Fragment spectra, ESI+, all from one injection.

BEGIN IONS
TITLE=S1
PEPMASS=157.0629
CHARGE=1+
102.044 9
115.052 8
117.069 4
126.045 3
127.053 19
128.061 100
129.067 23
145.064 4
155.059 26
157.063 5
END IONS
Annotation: Composition C11H9O+; not identified further. tR 429 s.
Assigned peaks: 127.053 C10H7+ (loss of CH2O); 115.052 C9H7+ (loss of C2H2O)

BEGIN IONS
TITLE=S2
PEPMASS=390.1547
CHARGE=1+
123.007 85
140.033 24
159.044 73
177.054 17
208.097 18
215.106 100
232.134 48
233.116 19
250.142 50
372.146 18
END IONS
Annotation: C20H24NO7+; most likely C20H23NO7 as [M+H]+. No structure assigned. tR 431 s.
Ranked candidates for C20H23NO7 [M+H]+: AI-77-F, CC(C)CC(NC(=O)C(O)C1C=CC(=O)O1)C1Cc2cccc(O)c2C(=O)O1 (0.24); CC(C)CC(NC(=O)C=C1C=CC(=O)O1)C(O)Cc1cccc(O)c1C(=O)O (in silico) (0.03); none of these (0.73)
Assigned peaks: 250.142 C14H20NO3+ (loss of C6H4O4); 233.116 C14H17O3+ (loss of C6H7NO4); 232.134 C14H18NO2+ (loss of C6H6O5); 215.106 C14H15O2+ (loss of C6H9NO5); 208.097 C11H14NO3+ (loss of C9H10O4); 177.054 C10H9O3+; 159.044 C10H7O2+; 140.033 C6H6NO3+

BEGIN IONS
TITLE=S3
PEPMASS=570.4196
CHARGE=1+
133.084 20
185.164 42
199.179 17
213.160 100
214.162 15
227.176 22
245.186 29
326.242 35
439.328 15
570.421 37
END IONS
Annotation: C29H56N5O6+; most likely C29H55N5O6 as [M+H]+. No structure assigned. Class: Carboxylic acids and derivatives. tR 469 s.
Assigned peaks: 570.421 precursor; 326.242 C17H32N3O3+; 227.176 C17H23+; 199.179 C11H23N2O+; 185.164 C10H21N2O+

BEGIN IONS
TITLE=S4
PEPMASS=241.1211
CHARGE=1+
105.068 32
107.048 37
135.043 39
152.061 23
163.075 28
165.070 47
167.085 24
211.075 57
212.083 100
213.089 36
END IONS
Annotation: Level 4: C16H17O2+. tR 474 s.
Assigned peaks: 213.089 C14H13O2+ (loss of C2H4); 211.075 C14H11O2+ (loss of C2H6); 167.085 C13H11+ (loss of C3H6O2); 165.070 C13H9+ (loss of C3H8O2); 163.075 C10H11O2+ (loss of C6H6); 135.043 C8H7O2+ (loss of C8H10); 107.048 C7H7O+ (loss of C9H10O); 105.068 C8H9+ (loss of C8H8O2)

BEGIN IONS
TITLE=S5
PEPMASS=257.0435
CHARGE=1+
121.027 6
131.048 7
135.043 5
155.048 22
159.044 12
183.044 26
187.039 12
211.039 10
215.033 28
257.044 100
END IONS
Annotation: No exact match. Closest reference: Emodin, Cc1cc(O)c2c(c1)C(=O)c1cc(O)cc(O)c1C2=O ([M+H]+ 271.0601), shifted by -14.0157 (-CH2). (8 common, 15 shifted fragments) That gives C14H8O5 ([M+H]+). The scaffold is a hypothesis. tR 480 s.
Assigned peaks: 257.044 precursor; 215.033 C12H7O4+ (loss of C2H2O); 211.039 C13H7O3+ (loss of CH2O2); 187.039 C11H7O3+ (loss of C3H2O2); 183.044 C12H7O2+ (loss of C2H2O3); 159.044 C10H7O2+ (loss of C4H2O3); 155.048 C11H7O+ (loss of C3H2O4); 121.027 C7H5O2+ (loss of C7H4O3)

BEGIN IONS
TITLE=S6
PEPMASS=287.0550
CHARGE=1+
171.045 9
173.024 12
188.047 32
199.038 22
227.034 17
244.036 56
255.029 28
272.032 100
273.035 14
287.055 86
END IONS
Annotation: Formula only (level 4): ion C15H11O6+; adduct uncertain. tR 481 s.
Assigned peaks: 287.055 precursor; 227.034 C13H7O4+ (loss of C2H4O2); 199.038 C12H7O3+ (loss of C3H4O3)

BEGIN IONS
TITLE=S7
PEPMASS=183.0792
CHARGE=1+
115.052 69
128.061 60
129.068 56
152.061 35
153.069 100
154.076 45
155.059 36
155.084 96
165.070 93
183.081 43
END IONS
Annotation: Composition C13H11O+; not identified further. tR 488 s.
Assigned peaks: 165.070 C13H9+ (loss of H2O); 155.084 C12H11+ (loss of CO); 153.069 C12H9+ (loss of CH2O); 129.068 C10H9+ (loss of C3H2O); 115.052 C9H7+ (loss of C4H4O)

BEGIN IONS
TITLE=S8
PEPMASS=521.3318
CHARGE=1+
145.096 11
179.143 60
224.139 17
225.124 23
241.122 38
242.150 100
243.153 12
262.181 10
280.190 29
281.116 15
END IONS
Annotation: Tentative: *N=C(C(=O)NC1CC(O)CCNC(=O)C=CC(C)NC1=O)C(C)O with * = one 12:1 acyl chain (C27H44N4O6, [M+H]+). Double-bond position and branching are not determined. tR 489 s.
Assigned peaks: 280.190 C16H26NO3+; 262.181 C16H24NO2+; 179.143 C12H19O+; 145.096 C6H13N2O2+

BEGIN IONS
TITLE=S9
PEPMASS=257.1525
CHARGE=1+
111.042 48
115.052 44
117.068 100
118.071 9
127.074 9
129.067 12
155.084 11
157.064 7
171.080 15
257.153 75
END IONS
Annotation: Ion formula probably C17H21O2+. Another ion of the same compound would help confirm this. tR 495 s.
Assigned peaks: 257.153 precursor; 171.080 C12H11O+ (loss of C5H10O); 157.064 C11H9O+ (loss of C6H12O); 155.084 C12H11+ (loss of C5H10O2); 129.067 C10H9+ (loss of C7H12O2); 127.074 C7H11O2+ (loss of C10H10); 117.068 C9H9+ (loss of C8H12O2); 115.052 C9H7+ (loss of C8H14O2); 111.042 C6H7O2+ (loss of C11H14)

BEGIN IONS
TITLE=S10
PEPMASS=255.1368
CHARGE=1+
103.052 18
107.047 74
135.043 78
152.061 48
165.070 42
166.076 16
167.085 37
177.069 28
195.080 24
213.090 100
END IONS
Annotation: The ion is best explained as C17H19O2+. tR 511 s.
Assigned peaks: 213.090 C14H13O2+ (loss of C3H6); 195.080 C14H11O+ (loss of C3H8O); 177.069 C14H9+ (loss of C3H10O2); 167.085 C13H11+ (loss of C4H8O2); 165.070 C13H9+ (loss of C4H10O2); 135.043 C8H7O2+ (loss of C9H12); 107.047 C7H7O+ (loss of C10H12O); 103.052 C8H7+ (loss of C9H12O2)

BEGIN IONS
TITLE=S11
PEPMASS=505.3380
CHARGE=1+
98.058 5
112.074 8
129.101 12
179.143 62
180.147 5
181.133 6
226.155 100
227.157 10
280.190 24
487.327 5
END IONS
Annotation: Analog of *N=C(C(=O)NC1CC(O)CCNC(=O)C=CC(C)NC1=O)C(C)O with * = one 12:1 acyl chain; mass difference -15.9949, -O. 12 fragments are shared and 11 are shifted. Formula C27H44N4O5, [M+H]+. Most simply one oxygen fewer (a deoxy form), position undetermined. The scaffold is a hypothesis. tR 512 s.
Assigned peaks: 487.327 C27H43N4O4+ (loss of H2O); 179.143 C12H19O+; 129.101 C6H13N2O+

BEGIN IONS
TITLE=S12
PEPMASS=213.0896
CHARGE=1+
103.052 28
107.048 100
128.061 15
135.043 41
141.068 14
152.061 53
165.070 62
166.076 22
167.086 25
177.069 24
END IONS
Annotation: Composition C14H13O2+; not identified further. tR 514 s.
Assigned peaks: 177.069 C14H9+ (loss of 2 H2O); 167.086 C13H11+ (loss of CH2O2); 165.070 C13H9+ (loss of CH4O2); 141.068 C11H9+ (loss of C3H4O2); 135.043 C8H7O2+ (loss of C6H6); 107.048 C7H7O+ (loss of C7H6O); 103.052 C8H7+ (loss of C6H6O2)

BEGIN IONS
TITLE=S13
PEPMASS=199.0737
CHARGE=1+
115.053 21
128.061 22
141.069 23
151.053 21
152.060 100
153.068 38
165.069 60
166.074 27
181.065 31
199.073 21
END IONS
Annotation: Ion formula probably C13H11O2+. tR 515 s.
Assigned peaks: 199.073 precursor; 181.065 C13H9O+ (loss of H2O); 153.068 C12H9+ (loss of CH2O2); 151.053 C12H7+ (loss of CH4O2); 141.069 C11H9+ (loss of C2H2O2); 115.053 C9H7+ (loss of C4H4O2)

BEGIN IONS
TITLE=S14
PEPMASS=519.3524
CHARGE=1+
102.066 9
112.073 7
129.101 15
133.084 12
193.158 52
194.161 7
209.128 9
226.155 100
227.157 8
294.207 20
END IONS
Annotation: C28H47N4O5+; most likely C28H46N4O5 as [M+H]+. No structure assigned. Class: Carboxylic acids and derivatives. tR 538 s.
Ranked candidates: CC(C)CCCCCC=CC=CC(=O)NC(C(=O)NC1CCCCNC(=O)C=CC(C)NC1=O)C(C)O as [M+H]+ (0.43); CC(C)CCCCCC=CC=CC(=O)NC(C(=O)NC1CC(O)CCNC(=O)CCC(C)NC1=O)C(C)O as [M+H-H2O]+ (0.06); none of these (0.51)
Assigned peaks: 209.128 C11H17N2O2+; 193.158 C13H21O+; 129.101 C6H13N2O+; 102.066 C3H8N3O+

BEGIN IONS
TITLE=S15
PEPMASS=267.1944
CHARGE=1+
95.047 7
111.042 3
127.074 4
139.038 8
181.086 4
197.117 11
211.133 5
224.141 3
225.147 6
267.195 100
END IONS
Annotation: C16H27O3+; most likely C16H26O3 as [M+H]+. No structure assigned. Class: Pyrans. tR 570 s.
Assigned peaks: 267.195 precursor; 225.147 C13H21O3+ (loss of C3H6); 197.117 C11H17O3+ (loss of C5H10); 181.086 C10H13O3+ (loss of C6H14); 139.038 C7H7O3+ (loss of C9H20); 127.074 C7H11O2+ (loss of C9H16O); 111.042 C6H7O2+ (loss of C10H20O); 95.047 C6H7O+ (loss of C10H20O2)

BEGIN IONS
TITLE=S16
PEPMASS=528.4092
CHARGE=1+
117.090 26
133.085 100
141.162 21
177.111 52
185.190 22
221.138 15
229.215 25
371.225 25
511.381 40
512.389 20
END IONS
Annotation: C26H58NO9+; most likely C26H54O9 as [M+NH4]+. No structure assigned. Class: Organooxygen compounds. tR 616 s.
Ranked candidates for C26H54O9 [M+NH4]+: CCCCCCCCCCOCCOCCOCCOCCOCCOCCOCCOCCO (0.53); CC(C)CCCCCCCOCCOCCOCCOCCOCCOCCOCCOCCO (0.04); none of these (0.43)
Assigned peaks: 511.381 C26H55O9+ (loss of NH3); 371.225 C16H35O9+ (loss of C10H23N); 229.215 C14H29O2+; 221.138 C10H21O5+; 185.190 C12H25O+; 177.111 C8H17O4+; 141.162 C10H21+; 133.085 C6H13O3+; 117.090 C6H13O2+

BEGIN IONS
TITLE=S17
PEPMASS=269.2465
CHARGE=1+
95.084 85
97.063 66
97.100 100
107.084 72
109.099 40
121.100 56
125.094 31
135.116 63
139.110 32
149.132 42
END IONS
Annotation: Composition C17H33O2+; not identified further. tR 626 s.
Assigned peaks: 139.110 C9H15O+ (loss of C8H18O); 135.116 C10H15+ (loss of C7H18O2); 125.094 C8H13O+ (loss of C9H20O); 121.100 C9H13+ (loss of C8H20O2); 109.099 C8H13+ (loss of C9H20O2); 107.084 C8H11+ (loss of C9H22O2); 97.100 C7H13+ (loss of C10H20O2); 97.063 C6H9O+ (loss of C11H24O); 95.084 C7H11+ (loss of C10H22O2)

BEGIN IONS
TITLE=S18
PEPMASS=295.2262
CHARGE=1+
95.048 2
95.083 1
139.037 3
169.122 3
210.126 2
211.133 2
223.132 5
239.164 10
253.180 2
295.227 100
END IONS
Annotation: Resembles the [M+H]+ spectrum of Photopyrone A (CCCCCCc1c(O)cc(CC(C)C)oc1=O, m/z 253.1798); the precursor differs by +C3H6. 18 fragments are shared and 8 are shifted. Likely C18H30O3, observed as [M+H]+. The scaffold is a hypothesis. tR 646 s.
Assigned peaks: 295.227 precursor; 253.180 C15H25O3+ (loss of C3H6); 239.164 C14H23O3+ (loss of C4H8); 223.132 C13H19O3+ (loss of C5H12); 211.133 C12H19O3+ (loss of C6H12); 169.122 C10H17O2+ (loss of C8H14O); 139.037 C7H7O3+ (loss of C11H24); 95.083 C7H11+; 95.048 C6H7O+

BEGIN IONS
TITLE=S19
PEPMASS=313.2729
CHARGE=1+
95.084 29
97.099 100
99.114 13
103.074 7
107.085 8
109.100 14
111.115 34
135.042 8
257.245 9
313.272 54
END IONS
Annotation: Composition C19H37O3+; not identified further. tR 743 s.
Assigned peaks: 313.272 precursor; 257.245 C16H33O2+ (loss of C3H4O); 111.115 C8H15+; 109.100 C8H13+; 107.085 C8H11+; 103.074 C5H11O2+; 97.099 C7H13+; 95.084 C7H11+

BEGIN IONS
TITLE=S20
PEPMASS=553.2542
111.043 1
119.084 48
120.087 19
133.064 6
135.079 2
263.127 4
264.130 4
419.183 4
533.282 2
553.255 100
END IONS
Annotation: No annotation. tR 750 s.

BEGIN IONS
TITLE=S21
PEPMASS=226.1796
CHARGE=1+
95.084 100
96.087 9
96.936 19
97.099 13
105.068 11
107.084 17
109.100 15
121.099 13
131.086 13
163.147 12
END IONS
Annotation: Composition C13H24NO2+; not identified further. tR 785 s.
Assigned peaks: 163.147 C12H19+ (loss of CH5NO2); 131.086 C10H11+ (loss of C3H13NO2); 121.099 C9H13+ (loss of C4H11NO2); 109.100 C8H13+ (loss of C5H11NO2); 107.084 C8H11+ (loss of C5H13NO2); 105.068 C8H9+ (loss of C5H15NO2); 97.099 C7H13+ (loss of C6H11NO2); 95.084 C7H11+ (loss of C6H13NO2)

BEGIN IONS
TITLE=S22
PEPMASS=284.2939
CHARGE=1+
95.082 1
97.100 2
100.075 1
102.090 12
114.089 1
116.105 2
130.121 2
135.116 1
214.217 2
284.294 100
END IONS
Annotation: C18H38NO+; most likely C18H37NO as [M+H]+. No structure assigned. tR 798 s.
Ranked candidates for C18H37NO [M+H]+: N,N-dimethylhexadecanamide, CCCCCCCCCCCCCCCC(=O)N(C)C (0.29); none of these (0.71)
Assigned peaks: 284.294 precursor; 135.116 C10H15+ (loss of C8H23NO); 130.121 C7H16NO+ (loss of C11H22); 116.105 C6H14NO+ (loss of C12H24); 114.089 C6H12NO+ (loss of C12H26); 102.090 C5H12NO+ (loss of C13H26); 100.075 C5H10NO+ (loss of C13H28); 97.100 C7H13+ (loss of C11H25NO)

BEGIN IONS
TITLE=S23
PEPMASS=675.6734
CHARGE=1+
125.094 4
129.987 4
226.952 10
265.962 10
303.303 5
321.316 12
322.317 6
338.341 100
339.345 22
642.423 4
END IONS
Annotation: Composition C44H87N2O2+; not identified further. Class: Fatty Acyls. tR 859 s.
Assigned peaks: 338.341 C22H44NO+; 303.303 C22H39+

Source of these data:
Organism: Photorhabdus
MS platform: impact
Study design: UPLC-HRMS screen of 30 entomopathogenic bacterial strains of the genera Xenorhabdus and Photorhabdus. Culture extracts of each strain were measured alongside blanks and medium controls to compare their metabolite profiles.
Preparation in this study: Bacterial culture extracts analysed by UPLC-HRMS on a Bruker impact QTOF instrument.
Dataset: Xenorhabdus Photorhabdus GoetheUni
Repository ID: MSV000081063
